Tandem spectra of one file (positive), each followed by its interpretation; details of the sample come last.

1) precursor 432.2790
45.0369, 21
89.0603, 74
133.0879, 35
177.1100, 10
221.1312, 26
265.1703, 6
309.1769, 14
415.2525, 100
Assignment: Ion formula C18H42NO10+; adduct and structure open. Likely class: Organooxygen compounds. Confidence 0.97. Retention time: 136 s.
Peak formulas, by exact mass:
  89.0603 C4H9O2+
  415.2525 C18H39O10+

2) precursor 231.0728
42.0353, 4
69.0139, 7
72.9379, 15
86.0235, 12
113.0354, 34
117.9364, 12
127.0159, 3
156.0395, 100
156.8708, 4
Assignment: C7H11N4O5+; most likely C7H10N4O5 as [M+H]+. No structure assigned. Confidence 0.92. Retention time: 59 s.
Peak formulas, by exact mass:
  86.0235 C3H4NO2+
  113.0354 C4H5N2O2+
  156.0395 C5H6N3O3+
Candidates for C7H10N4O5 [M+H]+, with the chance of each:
  4,5-dimethoxy-7,9-dihydro-3H-purine-2,6,8-trione, COC12NC(=O)NC(=O)C1(OC)NC(=O)N2 (0.26)
  COC1(C(=O)NC(N)=O)NC(=O)N(C)C1=O (0.05)
  not listed (0.69)

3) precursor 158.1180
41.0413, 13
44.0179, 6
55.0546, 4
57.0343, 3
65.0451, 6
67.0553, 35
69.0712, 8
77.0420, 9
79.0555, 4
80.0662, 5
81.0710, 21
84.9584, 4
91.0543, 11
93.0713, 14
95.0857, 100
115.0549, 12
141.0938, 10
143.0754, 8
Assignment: Ion formula C8H16NO2+; adduct and structure open. Confidence 1.00. Retention time: 140 s.
Peak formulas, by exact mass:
  67.0553 C5H7+
  81.0710 C6H9+
  91.0543 C7H7+
  95.0857 C7H11+

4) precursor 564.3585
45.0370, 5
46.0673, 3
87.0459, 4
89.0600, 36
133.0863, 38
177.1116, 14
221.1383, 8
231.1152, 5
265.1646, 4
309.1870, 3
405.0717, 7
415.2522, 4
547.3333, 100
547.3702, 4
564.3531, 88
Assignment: C24H50O13, [M+NH4]+: dodecaethylene glycol or an isomer (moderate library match). OCCOCCOCCOCCOCCOCCOCCOCCOCCOCCOCCOCCO. Retention time: 151 s.
Peak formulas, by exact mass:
  89.0600 C4H9O2+
  133.0863 C6H13O3+
  177.1116 C8H17O4+
  221.1383 C10H21O5+
  265.1646 C12H25O6+
  309.1870 C21H25O2+
  547.3333 C24H51O13+
  564.3531 C24H54NO13+ precursor

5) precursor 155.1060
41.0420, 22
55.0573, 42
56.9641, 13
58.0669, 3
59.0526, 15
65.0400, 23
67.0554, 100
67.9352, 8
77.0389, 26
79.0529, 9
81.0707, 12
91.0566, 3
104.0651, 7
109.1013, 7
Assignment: C9H15O2+; most likely C9H14O2 as [M+H]+. No structure assigned. Confidence 0.96. Retention time: 163 s.
Peak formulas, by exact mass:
  67.0554 C5H7+
  77.0389 C6H5+
  81.0707 C6H9+
  109.1013 C8H13+

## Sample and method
Source given for the study: unidentified soil organisms
Acquired on: TripleTOF 5600
This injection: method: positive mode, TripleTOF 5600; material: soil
Study: Nitrogen deposition soil samples
